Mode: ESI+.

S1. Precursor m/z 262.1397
m/z:70.0658, int:0.136, annotation:C4H8N+
m/z:72.0815, int:0.092, annotation:C4H10N+
m/z:84.0814, int:1.000, annotation:C5H10N+
m/z:88.0398, int:0.071, annotation:C3H6NO2+
m/z:100.0762, int:0.070, annotation:C5H10NO+
m/z:112.0760, int:0.107, annotation:C6H10NO+
m/z:129.1024, int:0.265, annotation:C6H13N2O+
m/z:130.0864, int:0.454, annotation:C6H12NO2+
m/z:139.0867, int:0.071, annotation:C7H11N2O+
m/z:147.0138, int:0.120
m/z:147.1128, int:0.349, annotation:C6H15N2O2+
m/z:155.0191, int:0.067
m/z:173.0296, int:0.076
m/z:190.9886, int:0.068
m/z:199.1076, int:0.152, annotation:C9H15N2O3+
m/z:244.0658, int:0.106
m/z:244.1164, int:0.168
m/z:245.1123, int:0.139
Interpretation: Likely formula C10H19N3O5 ([M+H]+, ion C10H20N3O5+). Likely class: Carboxylic acids and derivatives. tR 0.3 min.
Possible structures for C10H19N3O5 [M+H]+ (probability): Alpha-Aspartyl-lysine, NCCCCC(NC(=O)C(N)CC(=O)O)C(=O)O 0.43 | other 0.57

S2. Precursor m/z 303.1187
m/z:70.0658, int:0.284, annotation:C4H8N+
m/z:72.0815, int:0.197, annotation:C4H10N+
m/z:84.0814, int:0.926, annotation:C5H10N+
m/z:85.0653, int:0.182, annotation:C5H9O+
m/z:89.0425, int:0.115
m/z:116.0708, int:0.123, annotation:C5H10NO2+
m/z:129.1023, int:0.217, annotation:C6H13N2O+
m/z:130.0865, int:0.126, annotation:C6H12NO2+
m/z:188.1035, int:0.117
m/z:194.0813, int:0.143, annotation:C10H12NO3+
m/z:204.0654, int:0.163, annotation:C11H10NO3+
m/z:222.0759, int:0.115, annotation:C11H12NO4+
m/z:239.1021, int:0.114
m/z:249.0870, int:0.502, annotation:C12H13N2O4+
m/z:250.0698, int:0.140
m/z:257.1129, int:0.439, annotation:C11H17N2O5+
m/z:285.1454, int:0.132
m/z:303.1187, int:1.000, annotation:C12H19N2O7+ (precursor)
Interpretation: Likely formula C12H18N2O7 ([M+H]+, ion C12H19N2O7+). Likely class: Carboxylic acids and derivatives. tR 0.3 min.

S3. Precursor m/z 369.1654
m/z:70.0658, int:0.208, annotation:C4H8N+
m/z:72.0815, int:0.115, annotation:C4H10N+
m/z:84.0814, int:1.000, annotation:C5H10N+
m/z:86.0968, int:0.119, annotation:C5H12N+
m/z:110.0716, int:0.100
m/z:116.0711, int:0.088, annotation:C5H10NO2+
m/z:120.0810, int:0.061, annotation:C8H10N+
m/z:122.0717, int:0.096
m/z:128.0708, int:0.105, annotation:C6H10NO2+
m/z:130.0864, int:0.340, annotation:C6H12NO2+
m/z:134.0965, int:0.124, annotation:C9H12N+
m/z:162.0553, int:0.102, annotation:C9H8NO2+
m/z:178.0865, int:0.063, annotation:C10H12NO2+
m/z:197.0919, int:0.068, annotation:C9H13N2O3+
m/z:223.0606, int:0.074, annotation:C11H11O5+
m/z:306.1335, int:0.063, annotation:C16H20NO5+
m/z:351.1556, int:0.083, annotation:C17H23N2O6+
m/z:369.1665, int:0.292, annotation:C17H25N2O7+ (precursor)
Interpretation: Formula only (level 4): C17H24N2O7, [M+H]+. tR 0.5 min.

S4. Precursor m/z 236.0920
m/z:55.0550, int:0.265, annotation:C4H7+
m/z:70.0295, int:0.123, annotation:C3H4NO+
m/z:70.0658, int:0.414, annotation:C4H8N+
m/z:72.0815, int:0.192, annotation:C4H10N+
m/z:83.0498, int:0.123, annotation:C5H7O+
m/z:84.0814, int:0.713, annotation:C5H10N+
m/z:86.0970, int:0.183
m/z:98.0605, int:0.265, annotation:C5H8NO+
m/z:101.0602, int:0.559, annotation:C5H9O2+
m/z:120.0811, int:0.252, annotation:C8H10N+
m/z:135.0918, int:0.466
m/z:136.0760, int:0.271, annotation:C8H10NO+
m/z:142.0863, int:0.213
m/z:146.0965, int:0.150, annotation:C10H12N+
m/z:174.0911, int:0.154, annotation:C11H12NO+
m/z:176.0718, int:0.177, annotation:C10H10NO2+
m/z:190.0868, int:0.678, annotation:C11H12NO2+
m/z:236.0918, int:1.000, annotation:C12H14NO4+ (precursor)
Interpretation: Tentative composition C12H14NO4+. tR 0.5 min.

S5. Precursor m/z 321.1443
m/z:70.0658, int:0.148, annotation:C4H8N+
m/z:72.0817, int:0.056, annotation:C4H10N+
m/z:84.0450, int:0.068, annotation:C4H6NO+
m/z:84.0814, int:0.389, annotation:C5H10N+
m/z:86.0969, int:0.064, annotation:C5H12N+
m/z:116.0707, int:0.098, annotation:C5H10NO2+
m/z:130.0865, int:0.079, annotation:C6H12NO2+
m/z:148.1127, int:0.063, annotation:C10H14N+
m/z:175.1230, int:0.072, annotation:C11H15N2+
m/z:212.0913, int:0.060, annotation:C10H14NO4+
m/z:241.1705, int:0.068
m/z:257.1291, int:0.095, annotation:C15H17N2O2+
m/z:267.1134, int:0.051, annotation:C16H15N2O2+
m/z:275.1761, int:0.093
m/z:285.1234, int:0.657, annotation:C16H17N2O3+
m/z:302.1197, int:0.075
m/z:303.1339, int:0.562, annotation:C16H19N2O4+
m/z:321.1445, int:1.000, annotation:C16H21N2O5+ (precursor)
Interpretation: Likely formula C16H20N2O5 ([M+H]+, ion C16H21N2O5+). tR 0.8 min.
Possible structures for C16H20N2O5 [M+H]+ (probability): Cc1ncc(CO)c(Cc2nc(C)c(O)c(CO)c2CO)c1O 0.33 | CC1=C(O)C(=CO)C(CO)=CN1Cc1cnc(C)c(O)c1CO 0.13 | Cc1ncc(CO)c(CO)c1Oc1c(C)ncc(CO)c1CO 0.08 | Cc1ncc(Cc2nc(C)c(O)c(CO)c2CO)c(CO)c1O 0.04 | Cc1ncc(COCc2c(CO)cnc(C)c2O)c(CO)c1O 0.03 | other 0.39

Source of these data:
Sample origin: Rattus norvegicus
Acquired on: Q Exactive
Preparation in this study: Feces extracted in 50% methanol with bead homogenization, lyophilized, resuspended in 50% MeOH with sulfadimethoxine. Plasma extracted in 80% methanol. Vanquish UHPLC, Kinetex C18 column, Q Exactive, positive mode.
Extract: methanol-water methanol-water (1:1)
Latitude and longitude as deposited: 42.06 N, 87.67 W
Treatment: prebiotic diet (GOS and polydextrose)
Method: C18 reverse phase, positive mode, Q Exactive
Material: feces
Time: time point 1
Strain: Sprague Dawley
Title: ONR Primary - Stool and Plasma
Tags: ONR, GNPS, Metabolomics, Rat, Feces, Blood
